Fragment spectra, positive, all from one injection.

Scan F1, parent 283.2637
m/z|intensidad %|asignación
83.086|34.9|C6H11+
85.102|34.5|C6H13+ (C12H22O2 lost)
97.102|31.1|C7H13+ (C11H22O2 lost)
135.117|32.9|C10H15+ (C8H20O2 lost)
139.112|33.1|C9H15O+ (C9H20O lost)
149.133|32.7|C11H17+ (C7H18O2 lost)
153.128|28.1|C10H17O+ (C8H18O lost)
167.143|28.4|C11H19O+ (C7H16O lost)
247.243|92.9|C18H31+ (2 H2O lost)
265.253|100.0|C18H33O+ (H2O lost)
Result: Composition C18H35O2+; not identified further. Retention 384 s.

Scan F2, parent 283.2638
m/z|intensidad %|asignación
83.086|31.4|C6H11+
85.102|34.1|C6H13+ (C12H22O2 lost)
97.102|30.1|C7H13+ (C11H22O2 lost)
135.117|31.9|C10H15+ (C8H20O2 lost)
139.112|32.2|C9H15O+ (C9H20O lost)
149.133|31.5|C11H17+ (C7H18O2 lost)
153.129|31.1|C10H17O+ (C8H18O lost)
163.149|28.3|
247.243|84.9|C18H31+ (2 H2O lost)
265.253|100.0|C18H33O+ (H2O lost)
Result: Composition C18H35O2+; not identified further. Retention 384 s.

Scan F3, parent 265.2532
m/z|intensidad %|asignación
81.071|7.5|C6H9+ (C12H24O lost)
83.087|8.9|C6H11+ (C12H22O lost)
95.086|11.3|C7H11+ (C11H22O lost)
97.102|13.4|C7H13+ (C11H20O lost)
121.102|8.2|C9H13+ (C9H20O lost)
135.118|10.0|C10H15+ (C8H18O lost)
149.132|8.8|C11H17+ (C7H16O lost)
247.243|32.7|C18H31+ (H2O lost)
248.247|8.1|
265.253|100.0|C18H33O+ precursor
Result: Composition C18H33O+; not identified further. Likely class: Fatty Acyls. Retention 385 s.

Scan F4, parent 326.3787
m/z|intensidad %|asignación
85.101|0.6|C6H13+
163.151|0.6|
167.141|0.6|
184.206|2.1|C12H26N+ (C10H22 lost)
185.854|0.6|
186.222|12.1|C12H28N+ (C10H20 lost)
187.229|1.6|
283.263|0.7|
310.315|0.9|
326.380|100.0|C22H48N+ precursor
Result: Didecyl-dimethylammonium, CCCCCCCCCC[N+](C)(C)CCCCCCCCCC or a close isomer (C22H48N, [M]+). Likely class: Organonitrogen compounds. Retention 390 s.
Ranked candidates for C22H48N [M]+: Didecyl-dimethylammonium, CCCCCCCCCC[N+](C)(C)CCCCCCCCCC 0.47; decyl-dimethyl-(8-methylnonyl)azanium, CCCCCCCCCC[N+](C)(C)CCCCCCCC(C)C 0.04; other 0.49

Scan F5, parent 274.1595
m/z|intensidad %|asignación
105.069|2.8|C8H9+ (C12H11N lost)
165.070|3.3|C13H9+ (C7H11N lost)
166.077|1.4|
167.075|1.2|
180.082|2.2|C13H10N+ (C7H10 lost)
181.090|1.1|
182.097|21.0|C13H12N+ (C7H8 lost)
183.101|2.9|
196.114|0.8|C14H14N+ (C6H6 lost)
274.159|100.0|C20H20N+ precursor
Result: C20H20N+; most likely C20H19N as [M+H]+. No structure assigned. Likely class: Benzene and substituted derivatives. Retention 392 s.

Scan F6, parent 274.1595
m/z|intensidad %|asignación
105.070|3.6|C8H9+ (C12H11N lost)
165.070|3.0|C13H9+ (C7H11N lost)
167.072|0.9|
180.082|2.0|C13H10N+ (C7H10 lost)
181.089|1.0|
182.098|21.6|C13H12N+ (C7H8 lost)
183.100|3.2|
196.116|0.8|
197.121|0.9|
274.160|100.0|C20H20N+ precursor
Result: C20H20N+; most likely C20H19N as [M+H]+. No structure assigned. Retention 393 s.

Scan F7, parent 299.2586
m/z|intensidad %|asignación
83.086|8.5|C6H11+
97.102|12.0|C7H13+
111.117|9.1|C8H15+ (C10H20O3 lost)
123.118|9.4|C9H15+ (C9H20O3 lost)
141.128|32.6|C9H17O+ (C9H18O2 lost)
245.226|12.5|C18H29+ (3 H2O lost)
253.253|21.2|C17H33O+ (CH2O2 lost)
263.237|17.7|C18H31O+ (2 H2O lost)
281.248|16.7|C18H33O2+ (H2O lost)
299.258|100.0|C18H35O3+ precursor
Result: Composition C18H35O3+; not identified further. Likely class: Fatty Acyls. Retention 394 s.

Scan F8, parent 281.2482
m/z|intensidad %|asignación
81.071|41.3|
83.086|28.6|C6H11+ (C12H22O2 lost)
95.087|24.6|C7H11+ (C11H22O2 lost)
97.101|25.6|C7H13+ (C11H20O2 lost)
107.085|21.5|C8H11+ (C10H22O2 lost)
109.101|23.3|C8H13+ (C10H20O2 lost)
123.117|26.6|C9H15+ (C9H18O2 lost)
141.128|100.0|C9H17O+ (C9H16O lost)
245.228|24.2|C18H29+ (2 H2O lost)
253.254|32.7|C17H33O+ (CO lost)
Result: Composition C18H33O2+; not identified further. Retention 394 s.

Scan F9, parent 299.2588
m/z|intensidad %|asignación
81.071|8.9|C6H9+
83.086|10.0|C6H11+
97.101|11.2|C7H13+
123.117|10.1|C9H15+ (C9H20O3 lost)
141.128|32.2|C9H17O+ (C9H18O2 lost)
245.227|11.9|C18H29+ (3 H2O lost)
253.253|19.2|C17H33O+ (CH2O2 lost)
263.238|18.7|C18H31O+ (2 H2O lost)
281.248|17.7|C18H33O2+ (H2O lost)
299.259|100.0|C18H35O3+ precursor
Result: Composition C18H35O3+; not identified further. Likely class: Fatty Acyls. Retention 395 s.

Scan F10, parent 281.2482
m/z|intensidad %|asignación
81.072|33.3|
83.086|23.2|C6H11+ (C12H22O2 lost)
95.086|21.3|C7H11+ (C11H22O2 lost)
97.101|37.2|C7H13+ (C11H20O2 lost)
123.117|25.2|C9H15+ (C9H18O2 lost)
141.128|100.0|C9H17O+ (C9H16O lost)
245.228|24.6|C18H29+ (2 H2O lost)
253.253|26.5|C17H33O+ (CO lost)
263.237|21.4|C18H31O+ (H2O lost)
281.250|22.3|C18H33O2+ precursor
Result: Composition C18H33O2+; not identified further. Retention 395 s.

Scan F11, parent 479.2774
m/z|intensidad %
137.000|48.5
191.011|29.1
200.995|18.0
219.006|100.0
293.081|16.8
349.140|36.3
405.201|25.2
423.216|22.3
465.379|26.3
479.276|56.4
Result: Unassigned. Retention 397 s.

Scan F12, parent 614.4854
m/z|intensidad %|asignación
85.102|4.1|C6H13+
89.060|29.4|C4H9O2+
99.116|2.7|
133.087|29.2|C6H13O3+
177.112|13.0|C8H17O4+
221.140|3.2|C10H21O5+
415.255|11.5|C18H39O10+ (C13H29N lost)
597.457|22.9|C31H65O10+ (NH3 lost)
598.456|12.3|C30H64NO10+ (CH4 lost)
614.484|100.0|C31H68NO10+ precursor
Result: Composition C31H68NO10+; not identified further. Likely class: Organooxygen compounds. Retention 408 s.

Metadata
MS platform: maXis
Run type: blank
Study: Danone fermentation study
